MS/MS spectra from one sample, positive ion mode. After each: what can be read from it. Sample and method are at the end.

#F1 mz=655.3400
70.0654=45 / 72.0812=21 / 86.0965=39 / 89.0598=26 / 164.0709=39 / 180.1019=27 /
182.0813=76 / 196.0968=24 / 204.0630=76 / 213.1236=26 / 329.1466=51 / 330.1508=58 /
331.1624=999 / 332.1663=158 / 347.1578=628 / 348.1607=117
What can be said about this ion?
Unassigned. Retention 2.6 min.

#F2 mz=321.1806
55.0547=52 C4H7+ / 83.0856=120 C6H11+ / 108.0807=123 C7H10N+ / 126.0219=28 / 126.0913=246 C7H12NO+ / 136.0756=41 C8H10NO+ /
150.0913=29 / 168.1019=42 C9H14NO2+ / 178.0862=125 C10H12NO2+ / 180.1019=29 / 196.0967=999 C10H14NO3+ / 197.1001=119 /
233.1649=29 / 261.1595=54 C15H21N2O2+ / 303.1696=70 C17H23N2O3+ / 321.1805=394 C17H25N2O4+ (precursor)
What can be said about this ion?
Ion formula probably C17H25N2O4+. Retention 2.6 min.

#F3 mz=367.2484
81.0700=450 C6H9+ / 93.0699=249 C7H9+ / 95.0855=317 C7H11+ / 105.0698=370 C8H9+ / 107.0855=414 C8H11+ / 109.1011=192 C8H13+ /
119.0855=285 C9H11+ / 121.1011=236 / 131.0854=250 C10H11+ / 133.1011=314 C10H13+ / 135.1166=197 C10H15+ / 143.0855=200 C11H11+ /
145.1011=363 C11H13+ / 147.1168=658 C11H15+ / 157.1012=258 C12H13+ / 159.1168=286 C12H15+ / 161.0961=227 C11H13O+ / 173.1323=173 C13H17+ /
175.1116=272 C12H15O+ / 193.1219=249 C12H17O2+ / 253.1950=234 C19H25+ / 271.2051=203 C19H27O+ / 295.2043=380 C21H27O+ / 313.2149=586 C21H29O2+ /
331.2261=999 C21H31O3+ / 332.2300=264 / 349.2377=610 C21H33O4+ / 367.2482=257 C21H35O5+ (precursor)
Which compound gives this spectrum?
C21H35O5+; most likely C21H34O5 as [M+H]+. No structure assigned. Retention 2.6 min.
Ranked candidates for C21H34O5 [M+H]+: Cortolone, CC12CCC(O)CC1CCC1C2C(=O)CC2(C)C1CCC2(O)C(O)CO, p=0.36 | CC12CC(=O)C3C(CCC4C(O)C(O)CCC43C)C1CCC2C(O)CO (in silico), p=0.03 | other, p=0.61

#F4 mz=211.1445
55.0547=123 C4H7+ / 69.0702=54 C5H9+ / 83.0856=290 C6H11+ / 96.0445=34 / 96.0807=58 C6H10N+ / 97.0648=68 C6H9O+ /
97.1012=39 / 98.0601=45 C5H8NO+ / 107.0855=83 C8H11+ / 123.1042=45 / 124.0757=604 C7H10NO+ / 124.1120=298 C8H14N+ /
125.0791=49 / 126.0913=534 C7H12NO+ / 138.0913=837 C8H12NO+ / 138.1274=67 C9H16N+ / 139.0948=79 / 148.1118=48 C10H14N+ /
149.0961=70 C10H13O+ / 151.1117=63 C10H15O+ / 152.1069=309 C9H14NO+ / 166.1227=999 C10H16NO+ / 167.1262=106 / 176.1067=67 C11H14NO+ /
193.1340=198 C11H17N2O+ / 194.1175=801 C11H16NO2+ / 195.1209=77 / 211.1442=991 C11H19N2O2+ (precursor)
Which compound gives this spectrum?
Ion formula C11H19N2O2+; adduct and structure open. Retention 2.7 min.

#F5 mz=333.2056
81.0701=418 C6H9+ / 86.0966=231 / 93.0699=304 C7H9+ / 95.0856=426 C7H11+ / 105.0698=339 C8H9+ / 107.0855=359 C8H11+ /
109.1013=279 C8H13+ / 119.0857=284 C9H11+ / 121.1012=297 / 131.0855=288 C10H11+ / 133.1012=312 C10H13+ / 145.1012=343 C11H13+ /
147.1167=369 C11H15+ / 159.1169=286 C12H15+ / 171.1169=242 C13H15+ / 175.1116=493 C12H15O+ / 193.1226=426 C12H17O2+ / 209.1044=250 /
251.1805=354 C19H23+ / 269.1897=731 C19H25O+ / 287.2000=346 C19H27O2+ / 297.1832=252 C20H25O2+ / 297.2203=279 / 298.1805=280 /
315.1954=935 C20H27O3+ / 315.2317=258 / 316.1958=400 / 333.2055=999 C20H29O4+ (precursor)
What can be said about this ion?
Precursor ion composition C20H29O4+; no structure assigned. Retention 2.7 min.

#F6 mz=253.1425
81.0701=27 / 83.0492=31 / 93.0698=28 / 95.0856=27 / 101.0234=115 C4H5O3+ / 105.0697=25 /
107.0856=29 / 111.0804=87 C7H11O+ / 133.1011=27 / 135.0804=695 C9H11O+ / 136.0838=66 / 149.0963=37 /
153.1275=36 / 157.1013=39 / 171.1170=34 / 175.1118=57 C12H15O+ / 177.0914=25 / 189.1273=96 C13H17O+ /
190.0804=58 / 193.0865=31 / 193.1222=999 C12H17O2+ / 194.1258=148 / 195.1015=170 C11H15O3+ / 207.1378=62 C13H19O2+ /
217.1225=112 C14H17O2+ / 235.1328=219 C14H19O3+ / 236.1367=42 / 253.1424=215 C14H21O4+ (precursor)
What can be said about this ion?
C14H21O4+; most likely C14H20O4 as [M+H]+. No structure assigned. Retention 2.7 min.

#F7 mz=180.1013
56.9652=53 / 67.0546=20 C5H7+ / 79.0543=36 C6H7+ / 81.0701=20 C6H9+ / 91.0542=39 C7H7+ / 93.0699=51 C7H9+ /
97.9913=32 / 105.0334=21 C7H5O+ / 105.0698=30 C8H9+ / 107.0854=42 C8H11+ / 111.9684=46 / 116.0019=22 /
117.0698=24 C9H9+ / 119.0855=34 C9H11+ / 120.0808=96 C8H10N+ / 121.0649=40 C8H9O+ / 121.0885=52 / 121.1011=102 /
123.0801=22 C8H11O+ / 133.0648=24 C9H9O+ / 133.1011=23 / 135.0804=66 C9H11O+ / 135.1166=29 / 138.0912=95 C8H12NO+ /
162.0910=47 C10H12NO+ / 163.0752=39 C10H11O2+ / 163.1116=35 / 180.1019=999 C10H14NO2+ (precursor)
What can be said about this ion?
Ion formula C10H14NO2+; adduct and structure open. Retention 2.7 min.

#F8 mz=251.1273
93.0699=22 / 105.0698=30 / 107.0855=25 / 131.0855=33 / 133.1008=21 / 145.1010=35 /
147.0803=82 C10H11O+ / 149.0961=545 C10H13O+ / 150.0995=61 / 151.0753=131 C9H11O2+ / 163.1118=53 C11H15O+ / 173.0961=45 C12H13O+ /
175.0754=48 C11H11O2+ / 187.1116=33 / 187.1480=32 / 191.1065=999 C12H15O2+ / 192.1099=142 / 193.0858=946 C11H13O3+ /
194.0892=129 / 205.1222=165 C13H17O2+ / 206.1258=30 / 233.1172=159 C14H17O3+ / 233.1523=38 / 234.1217=22 /
251.1270=141 C14H19O4+ (precursor)
What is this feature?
C14H19O4+; most likely C14H18O4 as [M+H]+. No structure assigned. Retention 2.7 min.

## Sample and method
Sample origin: Rattus norvegicus
Instrument: Q Exactive
Material: feces
Dataset: ONR RatStudy
